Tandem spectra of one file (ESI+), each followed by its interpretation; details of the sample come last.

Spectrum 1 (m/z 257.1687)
strong (>30%): 83.0858 [C6H11+ loss of C7H14N2OS] 97.1014 [C7H13+ loss of C6H12N2OS] 212.1472 [C12H22NS+ loss of CH3NO] 240.1419 [C13H22NOS+ loss of NH3]
medium (5-30%): 81.0702 [C6H9+ loss of C7H16N2OS] 87.0265 [C4H7S+ loss of C9H18N2O] 95.0858 [C7H11+ loss of C6H14N2OS] 111.1171 [C8H15+ loss of C5H10N2OS] 121.1015 [C9H13+ loss of C4H12N2OS] 163.1480 [C12H19+ loss of CH6N2OS] 167.0856 168.0893 185.1358 [C11H21S+ loss of C2H4N2O] 222.1310 [C13H20NS+ loss of H2O + NH3] 257.1685 [C13H25N2OS+ precursor]
weak (<5%): 93.0707 101.0423 [C5H9S+ loss of C8H16N2O] 107.0856 [C8H11+ loss of C5H14N2OS] 114.0374 115.0578 [C6H11S+ loss of C7H14N2O] 123.1180 129.0736 [C7H13S+ loss of C6H12N2O] 143.0886 157.1050 161.1327 181.1587
Call: Composition C13H25N2OS+; not identified further. Eluted at 4.9 min.

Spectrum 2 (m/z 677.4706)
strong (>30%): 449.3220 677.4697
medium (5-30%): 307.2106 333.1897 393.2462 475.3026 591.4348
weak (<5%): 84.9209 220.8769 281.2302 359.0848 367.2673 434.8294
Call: Unknown. Eluted at 4.7 min.

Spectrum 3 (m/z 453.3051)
strong (>30%): 453.3053 [C21H42N4NaO5+ precursor]
medium (5-30%): 251.1371 [C11H20N2NaO3+] 281.2318 [C13H30N4NaO+ loss of C8H12O4] 367.2684 [C17H36N4NaO3+ loss of C4H6O2]
weak (<5%): 139.1207 [C6H16N2Na+] 165.1000 [C7H14N2NaO+] 225.1583 [C10H22N2NaO2+] 260.9747 302.8539 307.2102 [C14H28N4NaO2+ loss of C7H14O3] 393.2501
Call: C21H42N4NaO5+; most likely C21H42N4O5 as [M+Na]+. No structure assigned. Class: Organic carbonic acids and derivatives. Eluted at 4.6 min.

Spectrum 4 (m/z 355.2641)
strong (>30%): 145.1015 [C11H13+] 309.2581 [C23H33+ loss of CH2O2] 355.2642 [C24H35O2+ precursor]
medium (5-30%): 81.0702 [C6H9+] 95.0858 [C7H11+] 107.0858 [C8H11+] 147.1171 [C11H15+] 149.1329 [C11H17+] 159.1171 [C12H15+ loss of C12H20O2] 199.1488 [C15H19+ loss of C9H16O2] 213.1642 [C16H21+ loss of C8H14O2] 245.1537 [C16H21O2+ loss of C8H14] 319.2421 [C24H31+ loss of 2 H2O] 337.2531 [C24H33O+ loss of H2O]
weak (<5%): 83.0858 91.0575 93.0701 105.0703 109.1014 [C8H13+] 119.0859 [C9H11+] 121.1013 131.0856 133.1019 135.1173 161.1330 163.1484 171.1173 185.1329 201.1637 209.1334 215.1792 [C16H23+ loss of C8H12O2] 227.1446 227.1801 [C17H23+ loss of C7H12O2] 255.1760 259.1716 285.0099
Call: Composition C24H35O2+; not identified further. Class: Steroids and steroid derivatives. Possibly formed in the source. Eluted at 5.0 min.

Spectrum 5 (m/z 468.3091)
strong (>30%): 104.1071 [C5H14NO+] 184.0736 [C5H15NO4P+]
medium (5-30%): 86.0966 [C5H12N+] 125.0000 [C2H6O4P+] 450.2987 [C22H45NO6P+ loss of H2O] 468.3092 [C22H47NO7P+ precursor]
weak (<5%): 285.2428
Call: lysophosphatidylcholine; LPC 14:0; C22H46NO7P; [M+H]+. Eluted at 5.1 min.

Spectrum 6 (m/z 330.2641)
strong (>30%): 79.0546 [C6H7+] 81.0702 [C6H9+] 93.0701 [C7H9+] 95.0857 [C7H11+] 107.0856 [C8H11+] 109.1014 [C8H13+] 121.1014 [C9H13+] 139.1119 [C9H15O+ loss of C9H21NO3] 155.1069 [C9H15O2+ loss of C9H21NO2] 173.1176 [C9H17O3+ loss of C9H19NO] 277.2167 [C18H29O2+ loss of 2 H2O + NH3] 295.2273 [C18H31O3+ loss of H2O + NH3]
medium (5-30%): 83.0494 [C5H7O+] 83.0856 [C6H11+] 90.9769 91.0543 [C7H7+] 95.0492 [C6H7O+] 97.0650 [C6H9O+] 97.1013 [C7H13+] 99.0807 [C6H11O+] 105.0701 [C8H9+] 119.0857 [C9H11+] 123.1171 [C9H15+] 125.0963 [C8H13O+] 131.0855 [C10H11+ loss of C8H25NO4] 133.1013 [C10H13+ loss of C8H23NO4] 135.1167 [C10H15+ loss of C8H21NO4] 137.0963 [C9H13O+ loss of C9H23NO3] 147.1166 [C11H15+ loss of C7H21NO4] 149.1329 [C11H17+ loss of C7H19NO4] 161.1328 [C12H17+ loss of C6H19NO4] 165.1273 [C11H17O+ loss of C7H19NO3] 193.1223 195.1383 211.1331 231.2108 [C17H27+ loss of CH9NO4]
Call: Composition C18H36NO4+; not identified further. Eluted at 5.2 min.

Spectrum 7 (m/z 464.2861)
strong (>30%): 97.1013 [C7H13+] 125.0963 [C8H13O+] 227.1281 [C12H19O4+] 245.1386 [C12H21O5+] 429.2490 [C22H37O8+ loss of H2O + NH3]
medium (5-30%): 83.0856 [C6H11+] 107.0857 [C8H11+] 135.0805 [C9H11O+] 153.0912 [C9H13O2+] 171.1017 [C9H15O3+] 189.1122 [C9H17O4+] 203.1280 [C10H19O4+] 259.1544 [C13H23O5+] 397.2213 [C21H33O7+ loss of CH9NO2]
weak (<5%): 79.0545 93.0700 157.1233 185.1168 245.1639 428.3143
Call: C22H42NO9+; most likely C22H38O9 as [M+NH4]+. No structure assigned. Eluted at 4.8 min.
Candidates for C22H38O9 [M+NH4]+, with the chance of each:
COC(=O)CCCCCCCC(=O)OCC(O)COC(=O)CCCCCCCC(=O)O (in silico) 0.05
COC(=O)CCCCCCCC(=O)OC(CO)COC(=O)CCCCCCCC(=O)O (in silico) 0.04
COC(=O)CCCCCCCC(=O)OCC(CO)OC(=O)CCCCCCCC(=O)O (in silico) 0.04
none of these 0.87

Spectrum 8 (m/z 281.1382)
strong (>30%): 107.0857 [C8H11+ loss of C7H10O5] 135.0806 [C9H11O+ loss of C6H10O4]
medium (5-30%): 83.0493 [C5H7O+ loss of C10H14O4] 85.0287 [C4H5O2+ loss of C11H16O3] 91.0391 [C3H7O3+ loss of C12H14O2] 111.0442 [C6H7O2+ loss of C9H14O3] 119.0860 [C9H11+ loss of C6H10O5] 129.0549 [C6H9O3+ loss of C9H12O2] 147.0657 [C6H11O4+ loss of C9H10O] 225.1025
weak (<5%): 81.0337 [C5H5O+] 82.9449 87.0443 91.0542 99.0441 216.9500 239.1183 281.1383 [C15H21O5+ precursor]
Call: Composition C15H21O5+; not identified further. Eluted at 5.1 min.
Candidates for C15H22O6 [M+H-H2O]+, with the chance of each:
Cc1ccc(C2OC(CO)C(O)C(C(O)CO)O2)cc1C 0.09
Cc1ccc(C2OCC(O)C(C(O)C(O)CO)O2)c(C)c1 0.05
none of these 0.86

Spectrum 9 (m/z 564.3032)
strong (>30%): 111.0443 [C6H7O2+] 129.0548 [C6H9O3+] 201.1124 [C10H17O4+]
medium (5-30%): 101.0599 [C5H9O2+] 147.0653 [C6H11O4+] 183.1018 [C10H15O3+] 329.1600 [C16H25O7+] 401.2174 [C20H33O8+ loss of C6H13NO4] 529.2637 [C26H41O11+ loss of H2O + NH3]
weak (<5%): 83.0494 167.0857 255.1591 311.1492 [C16H23O6+] 383.2043
Call: C26H46NO12+; most likely C26H42O12 as [M+NH4]+. No structure assigned. Eluted at 4.5 min.
Candidates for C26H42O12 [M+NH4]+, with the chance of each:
O=C(O)CCCCC(=O)OCCCCOC(=O)CCCCC(=O)OCCCCOC(=O)CCCCC(=O)O (in silico) 0.18
none of these 0.82

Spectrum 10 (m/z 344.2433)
strong (>30%): 85.0286 [C4H5O2+] 263.2009 [C17H27O2+ loss of CH7NO3] 273.1853 [C18H25O2+ loss of H9NO3] 291.1958 [C18H27O3+ loss of 2 H2O + NH3] 309.2064 [C18H29O4+ loss of H2O + NH3]
medium (5-30%): 79.0545 [C6H7+] 81.0701 [C6H9+] 93.0700 [C7H9+] 95.0856 [C7H11+] 107.0856 [C8H11+] 109.1013 [C8H13+] 121.1014 [C9H13+] 131.0860 [C10H11+] 133.1014 [C10H13+] 135.1170 [C10H15+] 145.1013 [C11H13+ loss of C7H21NO5] 147.1167 [C11H15+ loss of C7H19NO5] 163.1121 [C11H15O+ loss of C7H19NO4] 171.1169 [C13H15+ loss of C5H19NO5] 175.1118 [C12H15O+ loss of C6H19NO4] 193.1232 227.1794 [C17H23+ loss of CH11NO5] 237.1646 245.1904 [C17H25O+ loss of CH9NO4] 255.1743 [C18H23O+ loss of H11NO4] 285.2075 [C16H29O4+ loss of C2H5NO]
weak (<5%): 91.0544 117.0699 119.0855 [C9H11+] 149.1326 [C11H17+ loss of C7H17NO5] 157.1013 [C12H13+ loss of C6H21NO5] 159.1167 [C12H15+ loss of C6H19NO5] 161.0965 [C11H13O+ loss of C7H21NO4] 181.1225 [C11H17O2+ loss of C7H17NO3] 189.1281 [C13H17O+ loss of C5H17NO4] 207.1382
Call: Composition C18H34NO5+; not identified further. Eluted at 4.6 min.

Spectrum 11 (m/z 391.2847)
strong (>30%): 145.1013 [C11H13+] 309.2580 [C23H33+ loss of CH6O4] 355.2636 [C24H35O2+ loss of 2 H2O]
medium (5-30%): 95.0856 [C7H11+] 109.1014 [C8H13+] 147.1171 [C11H15+] 149.0235 149.1327 [C11H17+] 159.1171 [C12H15+] 199.1484 [C15H19+ loss of C9H20O4] 201.1640 [C15H21+ loss of C9H18O4] 213.1640 [C16H21+ loss of C8H18O4] 215.1799 [C16H23+ loss of C8H16O4] 227.1795 [C17H23+ loss of C7H16O4] 245.1537 [C16H21O2+ loss of C8H18O2] 319.2425 [C24H31+ loss of H8O4] 337.2530 [C24H33O+ loss of 3 H2O] 373.2741 [C24H37O3+ loss of H2O]
weak (<5%): 81.0702 [C6H9+] 93.0700 [C7H9+] 105.0700 [C8H9+] 107.0856 [C8H11+] 119.0857 [C9H11+] 121.1014 [C9H13+] 131.0856 [C10H11+] 133.1013 [C10H13+] 135.1168 [C10H15+] 161.1329 [C12H17+] 163.1483 [C12H19+] 185.1328 [C14H17+] 187.1485 [C14H19+] 209.1328 227.1439 255.1745 259.1700 [C17H23O2+ loss of C7H16O2] 327.2684 [C23H35O+ loss of CH2O2 + H2O]
Call: Putatively 12-Ketolithocholic acid (C24H38O4, [M+H]+): CC(CCC(=O)O)C1CCC2C3CCC4CC(O)CCC4(C)C3CC(=O)C12C. Class: Steroids and steroid derivatives. Eluted at 5.1 min.

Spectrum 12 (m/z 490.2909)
strong (>30%): 104.1071 [C5H14NO+] 431.2176 [C19H37NaO7P+ loss of C3H9N]
medium (5-30%): 86.0967 [C5H12N+] 146.9820 [C2H5NaO4P+] 285.2428 [C17H33O3+] 490.2914 [C22H46NNaO7P+ precursor]
Call: [M+Na]+ of LPC 14:0, C22H46NO7P; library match, given at the level the spectrum supports. Class: lysophosphatidylcholine. Eluted at 5.1 min.

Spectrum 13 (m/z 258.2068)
strong (>30%): 226.1805 [C13H24NO2+ loss of CH4O]
medium (5-30%): 81.0701 [C6H9+ loss of C8H19NO3] 83.0858 [C6H11+ loss of C8H17NO3] 95.0857 [C7H11+ loss of C7H17NO3] 107.0857 [C8H11+ loss of C6H17NO3] 121.1014 [C9H13+ loss of C5H15NO3] 163.1483 [C12H19+ loss of C2H9NO3] 173.1327 [C13H17+ loss of CH11NO3] 180.1749 [C12H22N+ loss of C2H6O3] 181.1590 [C12H21O+ loss of C2H7NO2] 208.1699 [C13H22NO+ loss of CH6O2]
weak (<5%): 93.0702 97.0648 97.1013 [C7H13+ loss of C7H15NO3] 109.1013 125.0962 131.0856 135.1168 198.1853 258.2071 [C14H28NO3+ precursor]
Call: C14H28NO3+; most likely C14H27NO3 as [M+H]+. No structure assigned. Eluted at 4.7 min.
Candidates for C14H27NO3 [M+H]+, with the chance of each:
COC(=O)CCCCCCCCCCCC(N)=O (in silico) 0.09
14-amino-14-oxotetradecanoic acid, NC(=O)CCCCCCCCCCCCC(=O)O (in silico) 0.03
none of these 0.88

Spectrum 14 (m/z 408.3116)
strong (>30%): 309.2581 [C23H33+ loss of CH9NO4] 355.2637 [C24H35O2+ loss of 2 H2O + NH3] 373.2742 [C24H37O3+ loss of H2O + NH3]
medium (5-30%): 145.1014 [C11H13+] 147.1169 [C11H15+] 149.1327 [C11H17+] 199.1483 [C15H19+] 201.1639 [C15H21+] 213.1640 [C16H21+ loss of C8H21NO4] 215.1797 [C16H23+ loss of C8H19NO4] 319.2422 337.2531 [C24H33O+ loss of H9NO3] 391.2847 [C24H39O4+ loss of NH3]
weak (<5%): 81.0702 [C6H9+] 95.0857 [C7H11+] 107.0857 [C8H11+] 109.1013 [C8H13+] 119.0856 [C9H11+] 121.1013 [C9H13+] 133.1012 [C10H13+] 135.1169 [C10H15+] 159.1171 [C12H15+] 161.1328 [C12H17+] 163.1483 [C12H19+] 185.1327 [C14H17+] 209.1329 227.1437 227.1797 241.1949 245.1538 255.1745 259.1697 327.2685
Call: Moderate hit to 12-Ketolithocholic acid, C(CC(C)C1CCC2C3CCC4CC(O)CCC4(C)C3CC(=O)C12C)C(=O)O; C24H38O4 as [M+NH4]+. The formula is firmer than the structure. Compound class: Lipids and lipid-like molecules / Steroids and steroid derivatives. Eluted at 5.0 min.

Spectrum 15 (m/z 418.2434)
strong (>30%): 111.0443 [C6H7O2+] 129.0548 [C6H9O3+] 201.1124 [C10H17O4+] 401.2173 [C20H33O8+ loss of NH3]
medium (5-30%): 83.0494 [C5H7O+] 101.0599 [C5H9O2+] 147.0654 [C6H11O4+] 183.1019 [C10H15O3+] 255.1594 [C14H23O4+ loss of C6H13NO4] 329.1599 [C16H25O7+ loss of C4H11NO]
weak (<5%): 311.1505
Call: Composition C20H36NO8+; not identified further. Eluted at 5.0 min.

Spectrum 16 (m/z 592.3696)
strong (>30%): 97.1013 [C7H13+] 125.0963 [C8H13O+] 171.1021 [C9H15O3+] 189.1123 [C9H17O4+] 227.1281 [C12H19O4+] 369.2279 [C20H33O6+] 387.2387 [C20H35O7+] 415.2325 [C21H35O8+ loss of C8H19NO3] 539.3247
medium (5-30%): 79.0545 [C6H7+] 81.0705 [C6H9+] 83.0862 [C6H11+] 104.1075 107.0859 [C8H11+] 135.0812 [C9H11O+] 143.1081 143.1186 153.0920 [C9H13O2+] 184.0741 [C9H12O4+•] 229.1532 230.1569 245.1390 [C12H21O5+] 295.1913 [C17H27O4+] 397.2238 557.3327 [C29H49O10+ loss of H2O + NH3]
weak (<5%): 79.0631 109.1018 [C8H13+] 141.0323 226.8500 458.4815
Call: C29H54NO11+; most likely C29H50O11 as [M+NH4]+. No structure assigned. Eluted at 5.1 min.

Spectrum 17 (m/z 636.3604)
strong (>30%): 111.0442 [C6H7O2+] 129.0548 [C6H9O3+] 201.1124 [C10H17O4+]
medium (5-30%): 83.0494 [C5H7O+] 101.0599 [C5H9O2+] 147.0654 [C6H11O4+] 183.1019 [C10H15O3+] 255.1594 [C14H23O4+] 329.1599 [C16H25O7+] 401.2175 [C20H33O8+] 529.2646
weak (<5%): 311.1491 383.2072 601.3228
Call: C30H54NO13+; most likely C30H50O13 as [M+NH4]+. No structure assigned. Eluted at 4.8 min.
Candidates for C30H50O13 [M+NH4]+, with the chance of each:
O=C(O)CCCCC(=O)OCCCCOC(=O)CCCCC(=O)OCCCCOC(=O)CCCCC(=O)OCCCCO (in silico) 0.19
none of these 0.81

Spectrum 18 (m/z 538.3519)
strong (>30%): 104.1071 [C5H14NO+] 184.0736 [C5H15NO4P+]
medium (5-30%): 86.0967 [C5H12N+] 502.3297 [C26H49NO6P+ loss of 2 H2O] 520.3407 [C26H51NO7P+ loss of H2O]
weak (<5%): 125.0000 538.3465 [C26H53NO8P+ precursor]
Call: [M+H]+ of LPC 18:1;O, C26H52NO8P. Eluted at 4.6 min.

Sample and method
Organism: Mus musculus
MS platform: Q Exactive
Material: feces
Dataset: IHCair BSH mouse fecal QE
Keywords: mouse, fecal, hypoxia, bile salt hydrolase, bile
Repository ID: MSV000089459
